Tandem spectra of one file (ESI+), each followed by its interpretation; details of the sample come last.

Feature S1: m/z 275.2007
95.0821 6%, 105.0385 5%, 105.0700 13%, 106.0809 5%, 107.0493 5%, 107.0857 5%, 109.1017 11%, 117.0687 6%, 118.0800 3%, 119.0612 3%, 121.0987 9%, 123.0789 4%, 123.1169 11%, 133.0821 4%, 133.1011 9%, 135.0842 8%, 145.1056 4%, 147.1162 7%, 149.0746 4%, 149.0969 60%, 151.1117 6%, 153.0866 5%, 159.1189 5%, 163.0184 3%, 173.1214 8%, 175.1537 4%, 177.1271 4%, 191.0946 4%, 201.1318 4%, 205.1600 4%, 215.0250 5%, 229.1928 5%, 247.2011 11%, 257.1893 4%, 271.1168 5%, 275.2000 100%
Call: Ion formula C18H27O2+; adduct and structure open. (p = 0.99). Elutes at 5.7 min.
Fragment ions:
- 105.0700 = C8H9+
- 107.0493 = C7H7O+
- 107.0857 = C8H11+
- 109.1017 = C8H13+
- 123.1169 = C9H15+
- 133.1011 = C10H13+
- 147.1162 = C11H15+
- 149.0969 = C10H13O+
- 151.1117 = C10H15O+
- 177.1271 = C12H17O+ (loss of C6H10O)
- 257.1893 = C18H25O+ (loss of H2O)
- 275.2000 = C18H27O2+ precursor

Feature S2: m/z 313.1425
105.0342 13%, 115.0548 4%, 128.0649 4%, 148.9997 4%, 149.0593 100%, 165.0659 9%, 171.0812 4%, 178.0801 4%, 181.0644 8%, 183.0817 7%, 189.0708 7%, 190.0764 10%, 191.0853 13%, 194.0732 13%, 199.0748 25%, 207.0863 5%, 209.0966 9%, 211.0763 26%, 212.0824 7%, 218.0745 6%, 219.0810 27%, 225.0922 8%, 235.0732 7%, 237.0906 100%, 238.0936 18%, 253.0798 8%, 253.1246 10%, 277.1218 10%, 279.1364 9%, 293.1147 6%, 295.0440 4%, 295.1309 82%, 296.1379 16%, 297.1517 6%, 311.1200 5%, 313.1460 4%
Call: Ion formula C19H21O4+; adduct and structure open. (p = 1.00). Elutes at 3.5 min.
Fragment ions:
- 105.0342 = C7H5O+
- 149.0593 = C9H9O2+
- 171.0812 = C12H11O+
- 181.0644 = C13H9O+
- 191.0853 = C15H11+
- 194.0732 = C14H10O+•
- 199.0748 = C13H11O2+
- 209.0966 = C15H13O+
- 219.0810 = C16H11O+ (loss of C3H10O3)
- 237.0906 = C16H13O2+ (loss of C3H8O2)
- 277.1218 = C19H17O2+ (loss of 2 H2O)
- 295.1309 = C19H19O3+ (loss of H2O)
- 313.1460 = C19H21O4+ precursor

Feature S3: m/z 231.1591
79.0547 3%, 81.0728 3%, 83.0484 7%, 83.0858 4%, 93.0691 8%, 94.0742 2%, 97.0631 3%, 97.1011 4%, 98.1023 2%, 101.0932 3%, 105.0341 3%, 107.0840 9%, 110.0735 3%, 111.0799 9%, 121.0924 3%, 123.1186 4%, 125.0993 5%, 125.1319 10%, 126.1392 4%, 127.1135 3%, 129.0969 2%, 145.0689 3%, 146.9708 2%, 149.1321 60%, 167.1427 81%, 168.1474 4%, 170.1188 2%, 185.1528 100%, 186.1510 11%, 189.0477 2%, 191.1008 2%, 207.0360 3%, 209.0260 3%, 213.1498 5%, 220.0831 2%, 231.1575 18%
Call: C12H23O4+; most likely C12H22O4 as [M+H]+. No structure assigned. (p = 0.96). Elutes at 4.0 min.
Fragment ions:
- 83.0484 = C5H7O+
- 93.0691 = C7H9+
- 97.1011 = C7H13+
- 111.0799 = C7H11O+
- 125.1319 = C9H17+
- 149.1321 = C11H17+ (loss of CH6O4)
- 167.1427 = C11H19O+ (loss of CH2O2 + H2O)
- 185.1528 = C11H21O2+ (loss of CH2O2)
- 231.1575 = C12H23O4+ precursor

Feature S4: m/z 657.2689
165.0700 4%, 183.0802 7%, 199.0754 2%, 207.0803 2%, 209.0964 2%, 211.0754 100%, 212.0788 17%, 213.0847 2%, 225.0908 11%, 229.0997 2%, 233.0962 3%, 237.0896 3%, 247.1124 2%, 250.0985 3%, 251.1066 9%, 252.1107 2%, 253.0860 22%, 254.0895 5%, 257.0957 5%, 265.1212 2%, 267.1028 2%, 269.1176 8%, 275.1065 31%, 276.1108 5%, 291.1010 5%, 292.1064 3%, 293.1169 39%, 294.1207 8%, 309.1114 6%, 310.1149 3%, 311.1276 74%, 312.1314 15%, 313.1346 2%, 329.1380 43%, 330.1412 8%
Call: Ion formula C38H41O10+; adduct and structure open. (p = 0.92). Elutes at 3.0 min.
Fragment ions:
- 183.0802 = C13H11O+
- 211.0754 = C14H11O2+
- 225.0908 = C15H13O2+
- 251.1066 = C17H15O2+
- 253.0860 = C16H13O3+
- 257.0957 = C19H13O+
- 269.1176 = C17H17O3+
- 275.1065 = C19H15O2+
- 291.1010 = C19H15O3+
- 293.1169 = C19H17O3+
- 309.1114 = C19H17O4+
- 311.1276 = C19H19O4+
- 329.1380 = C19H21O5+

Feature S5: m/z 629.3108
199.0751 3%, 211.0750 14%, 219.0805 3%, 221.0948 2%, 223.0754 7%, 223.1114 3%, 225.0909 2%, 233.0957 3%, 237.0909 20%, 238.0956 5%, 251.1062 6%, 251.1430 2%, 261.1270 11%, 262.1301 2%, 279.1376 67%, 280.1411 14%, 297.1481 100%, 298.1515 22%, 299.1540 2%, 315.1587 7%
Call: Ion formula C38H45O8+; adduct and structure open. (p = 0.99). Elutes at 3.1 min.
Fragment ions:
- 211.0750 = C14H11O2+
- 223.0754 = C15H11O2+
- 237.0909 = C16H13O2+
- 251.1062 = C17H15O2+
- 261.1270 = C19H17O+
- 279.1376 = C19H19O2+
- 297.1481 = C19H21O3+
- 315.1587 = C19H23O4+

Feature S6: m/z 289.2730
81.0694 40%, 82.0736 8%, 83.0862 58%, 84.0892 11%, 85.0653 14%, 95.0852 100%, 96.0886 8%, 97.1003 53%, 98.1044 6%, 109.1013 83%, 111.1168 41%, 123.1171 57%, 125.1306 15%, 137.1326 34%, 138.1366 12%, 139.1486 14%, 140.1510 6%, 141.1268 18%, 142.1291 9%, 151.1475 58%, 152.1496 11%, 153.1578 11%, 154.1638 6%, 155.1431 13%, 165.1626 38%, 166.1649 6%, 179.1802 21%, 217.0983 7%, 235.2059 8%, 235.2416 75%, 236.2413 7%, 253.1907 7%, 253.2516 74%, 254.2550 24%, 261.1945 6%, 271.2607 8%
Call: C17H37O3+; most likely C17H36O3 as [M+H]+. No structure assigned. (p = 0.98). Elutes at 4.7 min.
Fragment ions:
- 81.0694 = C6H9+
- 83.0862 = C6H11+
- 85.0653 = C5H9O+
- 95.0852 = C7H11+
- 97.1003 = C7H13+
- 109.1013 = C8H13+
- 111.1168 = C8H15+
- 123.1171 = C9H15+
- 137.1326 = C10H17+
- 139.1486 = C10H19+
- 141.1268 = C9H17O+
- 151.1475 = C11H19+
- 155.1431 = C10H19O+
- 235.2416 = C17H31+ (loss of 3 H2O)
- 253.2516 = C17H33O+ (loss of 2 H2O)

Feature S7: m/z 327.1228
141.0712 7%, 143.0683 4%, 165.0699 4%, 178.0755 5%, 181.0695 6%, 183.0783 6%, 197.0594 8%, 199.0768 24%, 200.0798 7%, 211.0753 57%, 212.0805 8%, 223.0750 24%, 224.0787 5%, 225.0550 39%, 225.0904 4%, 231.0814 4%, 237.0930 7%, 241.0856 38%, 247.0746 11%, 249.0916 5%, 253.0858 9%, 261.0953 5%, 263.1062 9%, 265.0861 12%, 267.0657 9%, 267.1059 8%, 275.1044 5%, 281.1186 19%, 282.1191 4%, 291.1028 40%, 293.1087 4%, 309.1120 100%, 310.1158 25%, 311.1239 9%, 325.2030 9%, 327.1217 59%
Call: Ion formula C19H19O5+; adduct and structure open. (p = 1.00). Elutes at 3.3 min.
Fragment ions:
- 165.0699 = C13H9+
- 197.0594 = C13H9O2+
- 211.0753 = C14H11O2+
- 223.0750 = C15H11O2+
- 225.0550 = C14H9O3+
- 225.0904 = C15H13O2+
- 231.0814 = C17H11O+ (loss of C2H8O4)
- 241.0856 = C15H13O3+ (loss of C4H6O2)
- 247.0746 = C17H11O2+ (loss of C2H8O3)
- 249.0916 = C17H13O2+ (loss of C2H6O3)
- 253.0858 = C16H13O3+ (loss of C3H6O2)
- 263.1062 = C18H15O2+ (loss of CH2O2 + H2O)
- 265.0861 = C17H13O3+ (loss of C2H6O2)
- 267.0657 = C16H11O4+ (loss of C3H8O)
- 291.1028 = C19H15O3+ (loss of 2 H2O)
- 309.1120 = C19H17O4+ (loss of H2O)
- 327.1217 = C19H19O5+ precursor

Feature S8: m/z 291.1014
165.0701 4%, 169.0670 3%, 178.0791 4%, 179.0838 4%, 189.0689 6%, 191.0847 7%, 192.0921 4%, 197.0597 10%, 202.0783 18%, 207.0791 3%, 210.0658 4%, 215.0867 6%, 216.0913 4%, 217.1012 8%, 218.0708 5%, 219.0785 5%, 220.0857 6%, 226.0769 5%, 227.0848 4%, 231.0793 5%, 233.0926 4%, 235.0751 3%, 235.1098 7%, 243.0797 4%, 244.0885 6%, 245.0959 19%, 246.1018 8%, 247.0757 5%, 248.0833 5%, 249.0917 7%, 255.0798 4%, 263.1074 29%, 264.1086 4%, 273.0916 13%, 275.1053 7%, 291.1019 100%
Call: Ion formula C19H15O3+; adduct and structure open. (p = 1.00). Elutes at 2.9 min.
Fragment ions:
- 165.0701 = C13H9+
- 189.0689 = C15H9+
- 191.0847 = C15H11+
- 192.0921 = C15H12+•
- 197.0597 = C13H9O2+ (loss of C6H6O)
- 202.0783 = C16H10+•
- 207.0791 = C15H11O+ (loss of C4H4O2)
- 217.1012 = C17H13+ (loss of C2H2O3)
- 226.0769 = C18H10+•
- 227.0848 = C18H11+ (loss of CH2O2 + H2O)
- 231.0793 = C17H11O+ (loss of C2H4O2)
- 235.0751 = C16H11O2+ (loss of C3H4O)
- 243.0797 = C18H11O+ (loss of CH4O2)
- 244.0885 = C18H12O+•
- 245.0959 = C18H13O+ (loss of CH2O2)
- 247.0757 = C17H11O2+ (loss of C2H4O)
- 248.0833 = C17H12O2+•
- 249.0917 = C17H13O2+ (loss of C2H2O)
- 255.0798 = C19H11O+ (loss of 2 H2O)
- 263.1074 = C18H15O2+ (loss of CO)
- 273.0916 = C19H13O2+ (loss of H2O)
- 291.1019 = C19H15O3+ precursor

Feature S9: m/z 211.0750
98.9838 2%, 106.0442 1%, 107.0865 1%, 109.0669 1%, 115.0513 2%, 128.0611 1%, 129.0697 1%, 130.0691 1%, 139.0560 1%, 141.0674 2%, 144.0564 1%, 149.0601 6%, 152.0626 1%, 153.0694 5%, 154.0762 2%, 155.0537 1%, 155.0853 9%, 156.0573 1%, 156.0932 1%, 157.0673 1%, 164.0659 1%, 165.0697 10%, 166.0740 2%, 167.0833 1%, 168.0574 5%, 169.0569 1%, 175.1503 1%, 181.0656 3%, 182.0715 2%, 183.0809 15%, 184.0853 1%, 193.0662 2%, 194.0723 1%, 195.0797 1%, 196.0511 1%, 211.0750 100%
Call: Ion formula C14H11O2+; adduct and structure open. (p = 1.00). Elutes at 3.0 min.
Fragment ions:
- 129.0697 = C10H9+ (loss of C4H2O2)
- 153.0694 = C12H9+ (loss of C2H2O2)
- 155.0853 = C12H11+ (loss of C2O2)
- 165.0697 = C13H9+ (loss of CH2O2)
- 168.0574 = C12H8O+•
- 182.0715 = C13H10O+•
- 183.0809 = C13H11O+ (loss of CO)
- 211.0750 = C14H11O2+ precursor

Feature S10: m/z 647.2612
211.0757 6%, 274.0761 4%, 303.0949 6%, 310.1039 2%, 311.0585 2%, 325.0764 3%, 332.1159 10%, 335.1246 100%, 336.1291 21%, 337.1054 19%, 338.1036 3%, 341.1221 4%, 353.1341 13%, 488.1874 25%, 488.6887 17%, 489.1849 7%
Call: Ion formula C38H40NaO8+; adduct and structure open. (p = 0.95). Elutes at 3.5 min.
Fragment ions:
- 211.0757 = C14H11O2+
- 335.1246 = C19H20NaO4+
- 353.1341 = C19H22NaO5+
- 489.1849 = C36H25O2+

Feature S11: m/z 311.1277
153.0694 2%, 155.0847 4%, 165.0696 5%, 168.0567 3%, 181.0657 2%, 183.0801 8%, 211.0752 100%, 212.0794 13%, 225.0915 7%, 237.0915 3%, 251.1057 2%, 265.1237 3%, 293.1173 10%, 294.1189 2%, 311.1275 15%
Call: Ion formula C19H19O4+; adduct and structure open. (p = 1.00). Elutes at 3.7 min.
Fragment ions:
- 155.0847 = C12H11+
- 165.0696 = C13H9+
- 183.0801 = C13H11O+
- 211.0752 = C14H11O2+
- 225.0915 = C15H13O2+ (loss of C4H6O2)
- 293.1173 = C19H17O3+ (loss of H2O)
- 311.1275 = C19H19O4+ precursor

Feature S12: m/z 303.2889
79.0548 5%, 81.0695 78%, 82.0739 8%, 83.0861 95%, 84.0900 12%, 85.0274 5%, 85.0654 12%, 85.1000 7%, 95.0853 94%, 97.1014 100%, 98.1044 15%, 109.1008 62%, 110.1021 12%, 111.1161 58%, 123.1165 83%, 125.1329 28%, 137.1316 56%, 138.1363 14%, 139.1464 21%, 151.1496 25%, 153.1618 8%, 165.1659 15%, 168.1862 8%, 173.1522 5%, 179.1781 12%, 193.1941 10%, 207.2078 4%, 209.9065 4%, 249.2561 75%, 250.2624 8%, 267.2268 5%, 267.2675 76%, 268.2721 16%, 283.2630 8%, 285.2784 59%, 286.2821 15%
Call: Best ion formula, uncertain: C18H39O3+. Another ion of the same compound would help confirm this. (p = 0.89). Elutes at 5.1 min.
Fragment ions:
- 79.0548 = C6H7+
- 81.0695 = C6H9+
- 83.0861 = C6H11+
- 85.0654 = C5H9O+
- 95.0853 = C7H11+
- 97.1014 = C7H13+
- 109.1008 = C8H13+
- 111.1161 = C8H15+
- 123.1165 = C9H15+
- 125.1329 = C9H17+
- 137.1316 = C10H17+
- 249.2561 = C18H33+ (loss of 3 H2O)
- 267.2675 = C18H35O+ (loss of 2 H2O)
- 285.2784 = C18H37O2+ (loss of H2O)

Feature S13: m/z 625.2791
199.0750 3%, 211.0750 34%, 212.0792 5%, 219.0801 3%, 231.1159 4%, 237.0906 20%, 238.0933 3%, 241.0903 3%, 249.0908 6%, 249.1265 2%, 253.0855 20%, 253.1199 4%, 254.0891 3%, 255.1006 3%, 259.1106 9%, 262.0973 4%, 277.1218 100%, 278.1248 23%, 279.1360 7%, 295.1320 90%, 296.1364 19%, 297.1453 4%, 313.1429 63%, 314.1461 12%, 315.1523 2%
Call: Ion formula C38H41O8+; adduct and structure open. (p = 0.99). Elutes at 3.6 min.
Fragment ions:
- 211.0750 = C14H11O2+
- 237.0906 = C16H13O2+
- 249.0908 = C17H13O2+
- 253.0855 = C16H13O3+
- 259.1106 = C19H15O+
- 277.1218 = C19H17O2+
- 295.1320 = C19H19O3+
- 313.1429 = C19H21O4+

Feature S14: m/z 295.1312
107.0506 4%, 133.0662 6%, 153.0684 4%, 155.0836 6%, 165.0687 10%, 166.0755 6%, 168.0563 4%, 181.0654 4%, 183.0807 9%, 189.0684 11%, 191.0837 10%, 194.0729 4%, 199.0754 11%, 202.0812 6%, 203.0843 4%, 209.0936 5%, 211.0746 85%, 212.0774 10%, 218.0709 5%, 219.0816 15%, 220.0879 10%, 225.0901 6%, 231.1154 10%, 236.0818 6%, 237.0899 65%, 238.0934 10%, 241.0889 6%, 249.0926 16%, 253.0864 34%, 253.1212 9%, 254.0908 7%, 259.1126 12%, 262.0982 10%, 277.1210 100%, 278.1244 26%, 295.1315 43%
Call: Ion formula C19H19O3+; adduct and structure open. (p = 1.00) Co-elutes with S13, which gives this ion as a fragment: possibly formed in the source. Elutes at 3.5 min.
Fragment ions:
- 165.0687 = C13H9+
- 181.0654 = C13H9O+
- 183.0807 = C13H11O+
- 199.0754 = C13H11O2+ (loss of C6H8O)
- 203.0843 = C16H11+ (loss of C3H8O3)
- 211.0746 = C14H11O2+ (loss of C5H8O)
- 220.0879 = C16H12O+•
- 225.0901 = C15H13O2+ (loss of C4H6O)
- 231.1154 = C18H15+ (loss of CH2O2 + H2O)
- 237.0899 = C16H13O2+ (loss of C3H6O)
- 253.0864 = C16H13O3+ (loss of C3H6)
- 253.1212 = C17H17O2+ (loss of C2H2O)
- 259.1126 = C19H15O+ (loss of 2 H2O)
- 277.1210 = C19H17O2+ (loss of H2O)
- 295.1315 = C19H19O3+ precursor

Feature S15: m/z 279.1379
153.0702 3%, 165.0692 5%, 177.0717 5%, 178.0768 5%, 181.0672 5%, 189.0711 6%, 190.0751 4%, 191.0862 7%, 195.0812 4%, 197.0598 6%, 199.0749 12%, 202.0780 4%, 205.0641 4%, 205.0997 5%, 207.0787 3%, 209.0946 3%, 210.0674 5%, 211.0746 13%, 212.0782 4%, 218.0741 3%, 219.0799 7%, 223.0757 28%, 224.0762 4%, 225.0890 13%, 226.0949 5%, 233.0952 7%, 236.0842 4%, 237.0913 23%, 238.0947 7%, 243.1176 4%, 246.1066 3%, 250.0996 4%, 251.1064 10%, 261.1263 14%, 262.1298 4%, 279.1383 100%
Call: Ion formula C19H19O2+; adduct and structure open. (p = 1.00). Elutes at 3.7 min.
Fragment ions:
- 153.0702 = C12H9+
- 165.0692 = C13H9+
- 178.0768 = C14H10+•
- 191.0862 = C15H11+ (loss of C4H8O2)
- 195.0812 = C14H11O+ (loss of C5H8O)
- 197.0598 = C13H9O2+ (loss of C6H10)
- 199.0749 = C13H11O2+ (loss of C6H8)
- 202.0780 = C16H10+•
- 205.0641 = C15H9O+ (loss of C4H10O)
- 210.0674 = C14H10O2+•
- 211.0746 = C14H11O2+ (loss of C5H8)
- 219.0799 = C16H11O+ (loss of C3H8O)
- 223.0757 = C15H11O2+ (loss of C4H8)
- 233.0952 = C17H13O+ (loss of C2H6O)
- 237.0913 = C16H13O2+ (loss of C3H6)
- 243.1176 = C19H15+ (loss of 2 H2O)
- 250.0996 = C17H14O2+•
- 251.1064 = C17H15O2+ (loss of C2H4)
- 261.1263 = C19H17O+ (loss of H2O)
- 279.1383 = C19H19O2+ precursor

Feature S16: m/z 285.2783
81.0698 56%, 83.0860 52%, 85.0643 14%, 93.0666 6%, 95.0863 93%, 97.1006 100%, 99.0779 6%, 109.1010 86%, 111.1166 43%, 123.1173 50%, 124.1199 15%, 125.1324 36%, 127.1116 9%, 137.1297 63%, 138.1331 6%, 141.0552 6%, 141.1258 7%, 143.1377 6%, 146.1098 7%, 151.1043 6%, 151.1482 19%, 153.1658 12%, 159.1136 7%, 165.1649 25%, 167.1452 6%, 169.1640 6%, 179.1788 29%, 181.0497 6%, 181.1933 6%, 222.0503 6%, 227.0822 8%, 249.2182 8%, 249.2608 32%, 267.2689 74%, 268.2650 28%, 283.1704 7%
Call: Ion formula C18H37O2+; adduct and structure open. Likely class: Fatty Acyls. (p = 1.00). Elutes at 5.0 min.
Fragment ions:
- 81.0698 = C6H9+
- 83.0860 = C6H11+
- 85.0643 = C5H9O+
- 95.0863 = C7H11+
- 97.1006 = C7H13+
- 109.1010 = C8H13+
- 111.1166 = C8H15+
- 123.1173 = C9H15+
- 125.1324 = C9H17+
- 127.1116 = C8H15O+
- 151.1482 = C11H19+
- 267.2689 = C18H35O+ (loss of H2O)

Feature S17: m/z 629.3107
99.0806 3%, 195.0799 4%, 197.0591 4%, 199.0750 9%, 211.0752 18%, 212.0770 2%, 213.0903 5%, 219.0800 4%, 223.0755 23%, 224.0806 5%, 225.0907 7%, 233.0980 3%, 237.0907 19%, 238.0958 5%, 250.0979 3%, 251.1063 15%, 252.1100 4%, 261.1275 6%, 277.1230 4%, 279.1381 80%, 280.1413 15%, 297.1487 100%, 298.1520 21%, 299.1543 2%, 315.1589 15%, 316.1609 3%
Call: Ion formula C38H45O8+; adduct and structure open. (p = 0.99). Elutes at 3.7 min.
Fragment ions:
- 199.0750 = C13H11O2+
- 211.0752 = C14H11O2+
- 213.0903 = C14H13O2+
- 219.0800 = C16H11O+
- 223.0755 = C15H11O2+
- 225.0907 = C15H13O2+
- 237.0907 = C16H13O2+
- 251.1063 = C17H15O2+
- 261.1275 = C19H17O+
- 279.1381 = C19H19O2+
- 297.1487 = C19H21O3+
- 315.1589 = C19H23O4+

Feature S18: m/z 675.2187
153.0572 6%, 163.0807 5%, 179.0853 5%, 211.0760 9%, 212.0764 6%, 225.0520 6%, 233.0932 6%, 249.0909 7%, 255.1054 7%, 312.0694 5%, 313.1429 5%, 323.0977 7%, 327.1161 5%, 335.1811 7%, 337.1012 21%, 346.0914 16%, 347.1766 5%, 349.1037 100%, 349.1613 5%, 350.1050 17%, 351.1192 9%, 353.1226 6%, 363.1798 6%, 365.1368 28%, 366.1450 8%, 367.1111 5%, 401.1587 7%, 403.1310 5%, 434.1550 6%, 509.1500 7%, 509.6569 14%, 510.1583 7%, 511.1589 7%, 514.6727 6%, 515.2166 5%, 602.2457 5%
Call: Ion formula C38H36NaO10+; adduct and structure open. Another ion of the same compound would help confirm this. (p = 0.98). Elutes at 3.2 min.
Fragment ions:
- 179.0853 = C14H11+
- 211.0760 = C14H11O2+
- 225.0520 = C12H10NaO3+
- 233.0932 = C15H14NaO+
- 249.0909 = C17H13O2+
- 313.1429 = C19H21O4+
- 323.0977 = C12H19O10+
- 327.1161 = C26H15+
- 349.1037 = C19H18NaO5+
- 351.1192 = C19H20NaO5+
- 353.1226 = C17H21O8+
- 363.1798 = C20H27O6+
- 367.1111 = C28H15O+
- 515.2166 = C33H32NaO4+

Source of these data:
Organism: Homo sapiens
Instrument: maXis
Sample: material: feces
Data set: Danone fermentation study
Tags: fecal, fermentation, fermented foods
